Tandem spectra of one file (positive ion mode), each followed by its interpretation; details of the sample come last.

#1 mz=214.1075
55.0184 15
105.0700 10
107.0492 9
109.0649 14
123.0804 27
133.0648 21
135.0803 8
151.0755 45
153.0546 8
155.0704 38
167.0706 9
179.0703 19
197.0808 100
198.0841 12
Composition C10H16NO4+; not identified further. Elutes at 91 s.
Annotated peaks: 55.0184: C3H3O+; 105.0700: C8H9+; 107.0492: C7H7O+; 109.0649: C7H9O+; 123.0804: C8H11O+ (C2H5NO3 lost); 133.0648: C9H9O+ (CH7NO3 lost); 135.0803: C9H11O+ (CH5NO3 lost); 151.0755: C9H11O2+ (CH5NO2 lost); 153.0546: C8H9O3+ (C2H7NO lost); 155.0704: C8H11O3+ (C2H5NO lost); 167.0706: C9H11O3+ (CH5NO lost); 179.0703: C10H11O3+ (H2O + NH3 lost); 197.0808: C10H13O4+ (NH3 lost)

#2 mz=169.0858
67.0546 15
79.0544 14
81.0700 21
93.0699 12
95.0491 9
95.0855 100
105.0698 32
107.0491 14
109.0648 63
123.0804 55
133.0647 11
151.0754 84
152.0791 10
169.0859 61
Composition C9H13O3+; not identified further. Elutes at 59 s.
Annotated peaks: 67.0546: C5H7+; 79.0544: C6H7+ (C3H6O3 lost); 81.0700: C6H9+ (C3H4O3 lost); 93.0699: C7H9+ (C2H4O3 lost); 95.0491: C6H7O+ (C3H6O2 lost); 95.0855: C7H11+ (C2H2O3 lost); 105.0698: C8H9+ (CH2O2 + H2O lost); 107.0491: C7H7O+ (C2H6O2 lost); 109.0648: C7H9O+ (C2H4O2 lost); 123.0804: C8H11O+ (CH2O2 lost); 133.0647: C9H9O+ (2 H2O lost); 151.0754: C9H11O2+ (H2O lost); 169.0859: precursor

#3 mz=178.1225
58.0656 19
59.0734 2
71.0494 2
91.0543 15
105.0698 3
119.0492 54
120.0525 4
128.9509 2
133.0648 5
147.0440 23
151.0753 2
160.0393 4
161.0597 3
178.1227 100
Composition C11H16NO+; not identified further. Elutes at 95 s.
Annotated peaks: 58.0656: C3H8N+; 71.0494: C4H7O+; 91.0543: C7H7+ (C4H9NO lost); 105.0698: C8H9+ (C3H7NO lost); 119.0492: C8H7O+ (C3H9N lost); 133.0648: C9H9O+ (C2H7N lost); 178.1227: precursor
Structure candidates for C11H16NO [M]+, most likely first: (2-formylphenyl)methyl-trimethylazanium, C[N+](C)(C)Cc1ccccc1C=O (0.16); trimethyl(phenacyl)azanium, C[N+](C)(C)CC(=O)c1ccccc1 (0.09); (3-formylphenyl)methyl-trimethylazanium, C[N+](C)(C)Cc1cccc(C=O)c1 (0.06); something else (0.69)

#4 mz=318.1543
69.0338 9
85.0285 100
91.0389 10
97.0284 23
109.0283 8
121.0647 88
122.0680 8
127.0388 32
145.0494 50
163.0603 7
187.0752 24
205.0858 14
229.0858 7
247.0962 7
Putatively Salidroside (C14H20O7, [M+NH4]+): c1cc(O)ccc1CCOC1OC(CO)C(O)C(O)C1O The spectrum does not separate it from 2-[4-(2-hydroxyethyl)phenoxy]-6-(hydroxymethyl)oxane-3,4,5-triol (OCCc1ccc(OC2OC(CO)C(O)C(O)C2O)cc1). Compound class: Organic oxygen compounds / Organooxygen compounds. Elutes at 62 s.
Annotated peaks: 69.0338: C4H5O+; 85.0285: C4H5O2+; 91.0389: C3H7O3+; 97.0284: C5H5O2+; 109.0283: C6H5O2+; 127.0388: C6H7O3+; 145.0494: C6H9O4+; 163.0603: C6H11O5+; 187.0752: C12H11O2+; 205.0858: C12H13O3+; 229.0858: C14H13O3+ (H11NO4 lost); 247.0962: C14H15O4+ (H9NO3 lost)

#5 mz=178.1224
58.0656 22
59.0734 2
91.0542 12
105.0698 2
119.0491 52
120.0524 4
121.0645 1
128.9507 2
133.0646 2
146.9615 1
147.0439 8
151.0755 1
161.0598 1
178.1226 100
Composition C11H16NO+; not identified further. Elutes at 84 s.
Annotated peaks: 58.0656: C3H8N+; 91.0542: C7H7+ (C4H9NO lost); 119.0491: C8H7O+ (C3H9N lost); 178.1226: precursor
Structure candidates for C11H16NO [M]+, most likely first: (3-formylphenyl)methyl-trimethylazanium, C[N+](C)(C)Cc1cccc(C=O)c1 (0.34); (2-formylphenyl)methyl-trimethylazanium, C[N+](C)(C)Cc1ccccc1C=O (0.27); trimethyl(phenacyl)azanium, C[N+](C)(C)CC(=O)c1ccccc1 (0.16); (4-formylphenyl)methyl-trimethylazanium, C[N+](C)(C)Cc1ccc(C=O)cc1 (0.04); something else (0.19)

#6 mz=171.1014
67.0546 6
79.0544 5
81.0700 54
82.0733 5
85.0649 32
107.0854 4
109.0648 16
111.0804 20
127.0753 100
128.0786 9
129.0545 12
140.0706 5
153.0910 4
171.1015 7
Composition C9H15O3+; not identified further. Elutes at 71 s.
Annotated peaks: 67.0546: C5H7+; 79.0544: C6H7+ (C3H8O3 lost); 81.0700: C6H9+ (C3H6O3 lost); 85.0649: C5H9O+ (C4H6O2 lost); 107.0854: C8H11+ (CH2O2 + H2O lost); 109.0648: C7H9O+ (C2H6O2 lost); 111.0804: C7H11O+ (C2H4O2 lost); 127.0753: C7H11O2+ (C2H4O lost); 129.0545: C6H9O3+ (C3H6 lost); 153.0910: C9H13O2+ (H2O lost); 171.1015: precursor

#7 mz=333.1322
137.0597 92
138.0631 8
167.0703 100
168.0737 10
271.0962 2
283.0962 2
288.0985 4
Composition C18H21O6+; not identified further. Elutes at 105 s.
Annotated peaks: 167.0703: C9H11O3+

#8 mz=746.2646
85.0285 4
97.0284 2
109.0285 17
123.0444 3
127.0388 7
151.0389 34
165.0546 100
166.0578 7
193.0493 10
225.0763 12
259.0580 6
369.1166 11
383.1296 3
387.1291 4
Ion C29H48NO21+, likely [M+NH4]+ of C29H44O21; structure open. Likely class: Prenol lipids. Elutes at 79 s.
Annotated peaks: 109.0285: C6H5O2+; 127.0388: C6H7O3+; 151.0389: C8H7O3+; 165.0546: C9H9O3+; 193.0493: C10H9O4+; 225.0763: C11H13O5+; 369.1166: C17H21O9+

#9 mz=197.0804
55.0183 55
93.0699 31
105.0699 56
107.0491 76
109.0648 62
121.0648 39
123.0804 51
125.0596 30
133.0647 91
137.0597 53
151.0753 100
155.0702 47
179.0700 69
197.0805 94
Composition C10H13O4+; not identified further. Elutes at 64 s.
Annotated peaks: 55.0183: C3H3O+; 93.0699: C7H9+; 105.0699: C8H9+ (C2H4O4 lost); 107.0491: C7H7O+ (C3H6O3 lost); 109.0648: C7H9O+ (C3H4O3 lost); 123.0804: C8H11O+ (C2H2O3 lost); 125.0596: C7H9O2+ (C3H4O2 lost); 133.0647: C9H9O+ (CH2O2 + H2O lost); 151.0753: C9H11O2+ (CH2O2 lost); 155.0702: C8H11O3+ (C2H2O lost); 179.0700: C10H11O3+ (H2O lost); 197.0805: precursor

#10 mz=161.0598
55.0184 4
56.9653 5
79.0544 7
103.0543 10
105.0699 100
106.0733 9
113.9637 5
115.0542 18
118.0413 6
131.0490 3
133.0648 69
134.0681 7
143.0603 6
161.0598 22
Composition C10H9O2+; not identified further. Elutes at 104 s.
Annotated peaks: 79.0544: C6H7+ (C4H2O2 lost); 103.0543: C8H7+ (C2H2O2 lost); 105.0699: C8H9+ (C2O2 lost); 115.0542: C9H7+ (CH2O2 lost); 133.0648: C9H9O+ (CO lost); 161.0598: precursor
Structure candidates for C10H8O2 [M+H]+, most likely first: Viburtinal, Cc1cocc2c(C=O)ccc1-2 (0.09); 3-methyl-1-benzofuran-7-carbaldehyde, Cc1coc2c(C=O)cccc12 (0.04); something else (0.87)

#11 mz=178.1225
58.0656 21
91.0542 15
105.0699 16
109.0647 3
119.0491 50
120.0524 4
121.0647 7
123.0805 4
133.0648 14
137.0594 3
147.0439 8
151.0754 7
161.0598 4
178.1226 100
Composition C11H16NO+; not identified further. Elutes at 73 s.
Annotated peaks: 58.0656: C3H8N+; 91.0542: C7H7+ (C4H9NO lost); 105.0699: C8H9+ (C3H7NO lost); 109.0647: C7H9O+ (C4H7N lost); 119.0491: C8H7O+ (C3H9N lost); 123.0805: C8H11O+ (C3H5N lost); 133.0648: C9H9O+ (C2H7N lost); 178.1226: precursor
Structure candidates for C11H16NO [M]+, most likely first: (2-formylphenyl)methyl-trimethylazanium, C[N+](C)(C)Cc1ccccc1C=O (0.24); trimethyl(phenacyl)azanium, C[N+](C)(C)CC(=O)c1ccccc1 (0.04); (3-formylphenyl)methyl-trimethylazanium, C[N+](C)(C)Cc1cccc(C=O)c1 (0.03); something else (0.69)

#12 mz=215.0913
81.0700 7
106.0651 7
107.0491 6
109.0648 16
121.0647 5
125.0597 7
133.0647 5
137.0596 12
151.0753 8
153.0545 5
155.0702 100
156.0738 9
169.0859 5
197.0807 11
Ion C10H15O5+, likely [M+H]+ of C10H14O5; structure open. Elutes at 63 s.
Annotated peaks: 81.0700: C6H9+; 107.0491: C7H7O+; 109.0648: C7H9O+; 125.0597: C7H9O2+ (C3H6O3 lost); 133.0647: C9H9O+ (CH6O4 lost); 151.0753: C9H11O2+ (CH2O2 + H2O lost); 153.0545: C8H9O3+ (C2H6O2 lost); 155.0702: C8H11O3+ (C2H4O2 lost); 169.0859: C9H13O3+ (CH2O2 lost); 197.0807: C10H13O4+ (H2O lost)

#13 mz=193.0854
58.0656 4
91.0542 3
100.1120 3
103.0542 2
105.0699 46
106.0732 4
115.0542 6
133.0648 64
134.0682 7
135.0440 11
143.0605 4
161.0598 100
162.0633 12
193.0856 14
Composition C11H13O3+; not identified further. Likely class: Phenols. Elutes at 88 s.
Annotated peaks: 105.0699: C8H9+ (C3H4O3 lost); 115.0542: C9H7+ (C2H6O3 lost); 133.0648: C9H9O+ (C2H4O2 lost); 135.0440: C8H7O2+ (C3H6O lost); 161.0598: C10H9O2+ (CH4O lost); 193.0856: precursor

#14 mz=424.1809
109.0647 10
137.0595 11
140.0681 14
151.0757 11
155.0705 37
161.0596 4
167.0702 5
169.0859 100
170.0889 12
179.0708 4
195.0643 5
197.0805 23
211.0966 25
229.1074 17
Ion C17H30NO11+, likely [M+NH4]+ of C17H26O11; structure open. Elutes at 77 s.
Annotated peaks: 109.0647: C7H9O+; 151.0757: C9H11O2+; 155.0705: C8H11O3+; 167.0702: C9H11O3+; 169.0859: C9H13O3+; 179.0708: C10H11O3+; 195.0643: C10H11O4+; 197.0805: C10H13O4+; 211.0966: C11H15O4+; 229.1074: C11H17O5+

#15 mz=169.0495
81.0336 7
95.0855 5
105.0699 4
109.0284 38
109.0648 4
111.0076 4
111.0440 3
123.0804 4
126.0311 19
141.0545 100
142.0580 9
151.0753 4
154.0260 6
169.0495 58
Composition C8H9O4+; not identified further. Elutes at 94 s.
Annotated peaks: 81.0336: C5H5O+ (C3H4O3 lost); 109.0284: C6H5O2+ (C2H4O2 lost); 126.0311: C6H6O3+•; 141.0545: C7H9O3+ (CO lost); 169.0495: precursor

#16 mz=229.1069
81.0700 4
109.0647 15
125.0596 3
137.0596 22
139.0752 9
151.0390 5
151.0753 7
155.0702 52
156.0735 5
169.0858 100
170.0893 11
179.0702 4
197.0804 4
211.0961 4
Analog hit: 1-(2-hydroxy-4,6-dimethoxyphenyl)-2-methoxyethan-1-one | COCC(=O)c1c(O)cc(OC)cc1OC | [M+H]+ | delta +2.0157 | +H2. 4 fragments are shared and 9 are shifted. Ion C11H17O5+, neutral C11H16O5. The scaffold is a hypothesis. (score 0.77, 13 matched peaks). Elutes at 59 s.
Annotated peaks: 81.0700: C6H9+; 109.0647: C7H9O+; 125.0596: C7H9O2+; 139.0752: C8H11O2+ (C3H6O3 lost); 151.0390: C8H7O3+ (C3H10O2 lost); 151.0753: C9H11O2+ (C2H6O3 lost); 155.0702: C8H11O3+ (C3H6O2 lost); 169.0858: C9H13O3+ (C2H4O2 lost); 197.0804: C10H13O4+ (CH4O lost); 211.0961: C11H15O4+ (H2O lost)

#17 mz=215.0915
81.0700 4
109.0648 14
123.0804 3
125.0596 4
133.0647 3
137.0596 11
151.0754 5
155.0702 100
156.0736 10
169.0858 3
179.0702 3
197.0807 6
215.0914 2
Ion C10H15O5+, likely [M+H]+ of C10H14O5; structure open. Elutes at 74 s.
Annotated peaks: 109.0648: C7H9O+; 125.0596: C7H9O2+ (C3H6O3 lost); 151.0754: C9H11O2+ (CH2O2 + H2O lost); 155.0702: C8H11O3+ (C2H4O2 lost); 197.0807: C10H13O4+ (H2O lost); 215.0914: precursor

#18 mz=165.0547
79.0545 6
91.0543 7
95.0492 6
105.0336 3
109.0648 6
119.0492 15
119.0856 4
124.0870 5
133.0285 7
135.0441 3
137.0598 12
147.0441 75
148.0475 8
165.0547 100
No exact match. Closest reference: Pyrenocine A, CC=CC(=O)c1c(OC)cc(=O)oc1C ([M+H]+ 209.0808), shifted by -44.0262 (-C2H4O). (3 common, 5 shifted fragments) Formula C9H8O3, [M+H]+. Treat the relationship as a lead only. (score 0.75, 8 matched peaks). Elutes at 97 s.
Annotated peaks: 79.0545: C6H7+ (C3H2O3 lost); 91.0543: C7H7+ (C2H2O3 lost); 95.0492: C6H7O+ (C3H2O2 lost); 105.0336: C7H5O+ (C2H4O2 lost); 119.0492: C8H7O+ (CH2O2 lost); 147.0441: C9H7O2+ (H2O lost); 165.0547: precursor

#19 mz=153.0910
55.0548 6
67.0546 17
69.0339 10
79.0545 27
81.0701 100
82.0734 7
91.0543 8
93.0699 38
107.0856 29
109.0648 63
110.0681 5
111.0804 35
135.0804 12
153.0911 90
Composition C9H13O2+; not identified further. Elutes at 95 s.
Annotated peaks: 55.0548: C4H7+ (C5H6O2 lost); 67.0546: C5H7+ (C4H6O2 lost); 69.0339: C4H5O+ (C5H8O lost); 79.0545: C6H7+ (C3H6O2 lost); 81.0701: C6H9+ (C3H4O2 lost); 91.0543: C7H7+ (C2H6O2 lost); 93.0699: C7H9+ (C2H4O2 lost); 107.0856: C8H11+ (CH2O2 lost); 109.0648: C7H9O+ (C2H4O lost); 111.0804: C7H11O+ (C2H2O lost); 135.0804: C9H11O+ (H2O lost); 153.0911: precursor

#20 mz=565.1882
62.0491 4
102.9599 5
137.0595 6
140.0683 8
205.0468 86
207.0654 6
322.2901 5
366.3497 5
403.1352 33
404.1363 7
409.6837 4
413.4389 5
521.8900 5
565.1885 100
Unassigned. Elutes at 79 s.

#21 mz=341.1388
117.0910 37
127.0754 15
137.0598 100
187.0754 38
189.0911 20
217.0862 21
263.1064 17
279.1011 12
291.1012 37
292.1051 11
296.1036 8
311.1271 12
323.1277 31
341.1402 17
Composition C20H21O5+; not identified further. Elutes at 98 s.
Annotated peaks: 117.0910: C6H13O2+; 127.0754: C7H11O2+; 187.0754: C12H11O2+; 189.0911: C12H13O2+; 217.0862: C13H13O3+; 263.1064: C18H15O2+ (C2H6O3 lost); 279.1011: C18H15O3+ (C2H6O2 lost); 291.1012: C19H15O3+ (CH6O2 lost); 311.1271: C19H19O4+ (CH2O lost); 323.1277: C20H19O4+ (H2O lost); 341.1402: precursor

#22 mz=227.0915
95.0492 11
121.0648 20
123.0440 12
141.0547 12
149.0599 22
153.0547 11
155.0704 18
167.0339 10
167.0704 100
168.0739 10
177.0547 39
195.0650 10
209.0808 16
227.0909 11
Ion C11H15O5+, likely [M+H]+ of C11H14O5; structure open. Elutes at 91 s.
Annotated peaks: 95.0492: C6H7O+; 123.0440: C7H7O2+; 141.0547: C7H9O3+ (C4H6O2 lost); 149.0599: C9H9O2+ (C2H6O3 lost); 153.0547: C8H9O3+ (C3H6O2 lost); 155.0704: C8H11O3+ (C3H4O2 lost); 167.0339: C8H7O4+ (C3H8O lost); 167.0704: C9H11O3+ (C2H4O2 lost); 177.0547: C10H9O3+ (CH6O2 lost); 195.0650: C10H11O4+ (CH4O lost); 209.0808: C11H13O4+ (H2O lost); 227.0909: precursor

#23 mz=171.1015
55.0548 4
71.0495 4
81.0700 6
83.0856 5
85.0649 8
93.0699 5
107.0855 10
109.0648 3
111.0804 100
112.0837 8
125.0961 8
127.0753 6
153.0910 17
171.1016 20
Ion C9H15O3+, likely [M+H]+ of C9H14O3; structure open. Elutes at 102 s.
Annotated peaks: 55.0548: C4H7+; 71.0495: C4H7O+; 81.0700: C6H9+ (C3H6O3 lost); 83.0856: C6H11+ (C3H4O3 lost); 85.0649: C5H9O+ (C4H6O2 lost); 93.0699: C7H9+ (C2H6O3 lost); 107.0855: C8H11+ (CH2O2 + H2O lost); 111.0804: C7H11O+ (C2H4O2 lost); 125.0961: C8H13O+ (CH2O2 lost); 127.0753: C7H11O2+ (C2H4O lost); 153.0910: C9H13O2+ (H2O lost); 171.1016: precursor

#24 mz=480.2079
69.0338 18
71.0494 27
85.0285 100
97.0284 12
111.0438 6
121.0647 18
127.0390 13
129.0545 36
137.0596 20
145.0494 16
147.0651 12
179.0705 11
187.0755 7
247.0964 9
Level 3: C20H30O12 | [M+NH4]+ | Verbasoside or isomer | C1(OC2OC(C)C(O)C(O)C2O)C(O)C(CO)OC(OCCc2ccc(O)c(O)c2)C1O. Class: Organic oxygen compounds > Organooxygen compounds. Elutes at 53 s.
Annotated peaks: 69.0338: C4H5O+; 71.0494: C4H7O+; 85.0285: C4H5O2+; 97.0284: C5H5O2+; 111.0438: C6H7O2+; 127.0390: C6H7O3+; 129.0545: C6H9O3+; 145.0494: C6H9O4+; 147.0651: C6H11O4+; 179.0705: C10H11O3+; 247.0964: C14H15O4+

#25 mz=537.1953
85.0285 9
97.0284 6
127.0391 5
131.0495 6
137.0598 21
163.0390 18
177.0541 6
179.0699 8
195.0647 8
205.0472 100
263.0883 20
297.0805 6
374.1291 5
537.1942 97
No annotation. Elutes at 90 s.

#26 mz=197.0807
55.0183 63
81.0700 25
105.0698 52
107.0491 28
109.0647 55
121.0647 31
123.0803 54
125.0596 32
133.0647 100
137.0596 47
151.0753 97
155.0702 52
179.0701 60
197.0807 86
Composition C10H13O4+; not identified further. Elutes at 75 s.
Annotated peaks: 55.0183: C3H3O+; 81.0700: C6H9+; 105.0698: C8H9+ (C2H4O4 lost); 107.0491: C7H7O+ (C3H6O3 lost); 109.0647: C7H9O+ (C3H4O3 lost); 123.0803: C8H11O+ (C2H2O3 lost); 125.0596: C7H9O2+ (C3H4O2 lost); 133.0647: C9H9O+ (CH2O2 + H2O lost); 151.0753: C9H11O2+ (CH2O2 lost); 155.0702: C8H11O3+ (C2H2O lost); 179.0701: C10H11O3+ (H2O lost); 197.0807: precursor

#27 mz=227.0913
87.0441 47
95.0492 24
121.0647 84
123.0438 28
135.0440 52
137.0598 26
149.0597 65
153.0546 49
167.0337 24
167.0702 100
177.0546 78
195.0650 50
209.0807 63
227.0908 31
Ion C11H15O5+, likely [M+H]+ of C11H14O5; structure open. Elutes at 80 s.
Annotated peaks: 87.0441: C4H7O2+; 95.0492: C6H7O+; 123.0438: C7H7O2+; 135.0440: C8H7O2+ (C3H8O3 lost); 149.0597: C9H9O2+ (C2H6O3 lost); 153.0546: C8H9O3+ (C3H6O2 lost); 167.0337: C8H7O4+ (C3H8O lost); 167.0702: C9H11O3+ (C2H4O2 lost); 177.0546: C10H9O3+ (CH6O2 lost); 195.0650: C10H11O4+ (CH4O lost); 209.0807: C11H13O4+ (H2O lost); 227.0908: precursor

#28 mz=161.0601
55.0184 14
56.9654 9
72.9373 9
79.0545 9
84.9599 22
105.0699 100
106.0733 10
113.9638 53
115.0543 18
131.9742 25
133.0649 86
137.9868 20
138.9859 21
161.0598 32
Composition C10H9O2+; not identified further. Elutes at 94 s.
Annotated peaks: 55.0184: C3H3O+; 79.0545: C6H7+ (C4H2O2 lost); 105.0699: C8H9+ (C2O2 lost); 115.0543: C9H7+ (CH2O2 lost); 133.0649: C9H9O+ (CO lost); 161.0598: precursor

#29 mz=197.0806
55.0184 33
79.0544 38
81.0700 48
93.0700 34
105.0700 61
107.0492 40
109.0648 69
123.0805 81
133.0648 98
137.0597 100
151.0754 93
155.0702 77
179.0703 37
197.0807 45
Composition C10H13O4+; not identified further. Elutes at 87 s.
Annotated peaks: 55.0184: C3H3O+; 79.0544: C6H7+; 81.0700: C6H9+; 93.0700: C7H9+; 105.0700: C8H9+ (C2H4O4 lost); 107.0492: C7H7O+ (C3H6O3 lost); 109.0648: C7H9O+ (C3H4O3 lost); 123.0805: C8H11O+ (C2H2O3 lost); 133.0648: C9H9O+ (CH2O2 + H2O lost); 151.0754: C9H11O2+ (CH2O2 lost); 155.0702: C8H11O3+ (C2H2O lost); 179.0703: C10H11O3+ (H2O lost); 197.0807: precursor

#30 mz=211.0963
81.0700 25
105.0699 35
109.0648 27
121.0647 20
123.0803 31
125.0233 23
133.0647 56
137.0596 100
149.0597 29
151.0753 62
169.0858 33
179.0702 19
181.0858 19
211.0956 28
Composition C11H15O4+; not identified further. Elutes at 58 s.
Annotated peaks: 81.0700: C6H9+; 105.0699: C8H9+; 109.0648: C7H9O+; 123.0803: C8H11O+ (C3H4O3 lost); 125.0233: C6H5O3+ (C5H10O lost); 133.0647: C9H9O+ (C2H6O3 lost); 149.0597: C9H9O2+ (C2H6O2 lost); 151.0753: C9H11O2+ (C2H4O2 lost); 169.0858: C9H13O3+ (C2H2O lost); 179.0702: C10H11O3+ (CH4O lost); 181.0858: C10H13O3+ (CH2O lost); 211.0956: precursor

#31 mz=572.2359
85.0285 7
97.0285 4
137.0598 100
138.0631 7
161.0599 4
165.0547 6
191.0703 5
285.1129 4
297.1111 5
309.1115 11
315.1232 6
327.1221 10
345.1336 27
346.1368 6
Ion C26H38NO13+, likely [M+NH4]+ of C26H34O13; structure open. Elutes at 98 s.
Annotated peaks: 85.0285: C4H5O2+; 97.0285: C5H5O2+; 165.0547: C9H9O3+; 191.0703: C11H11O3+; 285.1129: C17H17O4+; 297.1111: C18H17O4+; 309.1115: C19H17O4+; 315.1232: C18H19O5+; 345.1336: C19H21O6+
Structure candidates for C26H34O13 [M+NH4]+, most likely first: COc1cc(C2OCC(O)(Cc3ccc(OC4OC(CO)C(O)C(O)C4O)c(OC)c3)C2(O)CO)ccc1O (0.06); COc1cc(CC2(O)COC(c3ccc(OC4OC(CO)C(O)C(O)C4O)c(OC)c3)C2(O)CO)ccc1O (0.04); something else (0.90)

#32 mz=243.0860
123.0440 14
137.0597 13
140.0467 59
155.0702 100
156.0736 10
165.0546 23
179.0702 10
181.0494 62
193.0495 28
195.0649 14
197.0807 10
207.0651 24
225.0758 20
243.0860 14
Ion C11H15O6+, likely [M+H]+ of C11H14O6; structure open. Likely class: Organooxygen compounds. Elutes at 75 s.
Annotated peaks: 123.0440: C7H7O2+; 140.0467: C7H8O3+•; 155.0702: C8H11O3+ (C3H4O3 lost); 165.0546: C9H9O3+ (C2H6O3 lost); 179.0702: C10H11O3+ (CH2O2 + H2O lost); 181.0494: C9H9O4+ (C2H6O2 lost); 193.0495: C10H9O4+ (CH6O2 lost); 195.0649: C10H11O4+ (CH4O2 lost); 197.0807: C10H13O4+ (CH2O2 lost); 207.0651: C11H11O4+ (2 H2O lost); 225.0758: C11H13O5+ (H2O lost); 243.0860: precursor
Structure candidates for C11H14O6 [M+H]+, most likely first: 2,3-dihydroxy-1-(4-hydroxy-3,5-dimethoxyphenyl)propan-1-one, COc1cc(C(=O)C(O)CO)cc(OC)c1O (0.48); methyl 2-hydroxy-2-(4-hydroxy-3,5-dimethoxyphenyl)acetate, COC(=O)C(O)c1cc(OC)c(O)c(OC)c1 (0.04); something else (0.48)

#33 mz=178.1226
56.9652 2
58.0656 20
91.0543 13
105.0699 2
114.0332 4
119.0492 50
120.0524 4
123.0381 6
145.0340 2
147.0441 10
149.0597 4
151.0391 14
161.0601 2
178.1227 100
Composition C11H16NO+; not identified further. Elutes at 106 s.
Annotated peaks: 58.0656: C3H8N+; 91.0543: C7H7+ (C4H9NO lost); 105.0699: C8H9+ (C3H7NO lost); 119.0492: C8H7O+ (C3H9N lost); 178.1227: precursor
Structure candidates for C11H16NO [M]+, most likely first: (2-formylphenyl)methyl-trimethylazanium, C[N+](C)(C)Cc1ccccc1C=O (0.16); trimethyl(phenacyl)azanium, C[N+](C)(C)CC(=O)c1ccccc1 (0.09); (3-formylphenyl)methyl-trimethylazanium, C[N+](C)(C)Cc1cccc(C=O)c1 (0.06); something else (0.69)

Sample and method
Sample origin: Mus musculus
MS platform: Q Exactive
Study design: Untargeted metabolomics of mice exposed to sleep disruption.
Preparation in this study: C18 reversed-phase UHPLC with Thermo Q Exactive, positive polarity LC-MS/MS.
Strain: C57BL/6N
Treatment: sleep disruption (group not specified)
Method: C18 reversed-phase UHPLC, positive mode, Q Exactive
Project: ONR MouseStudy
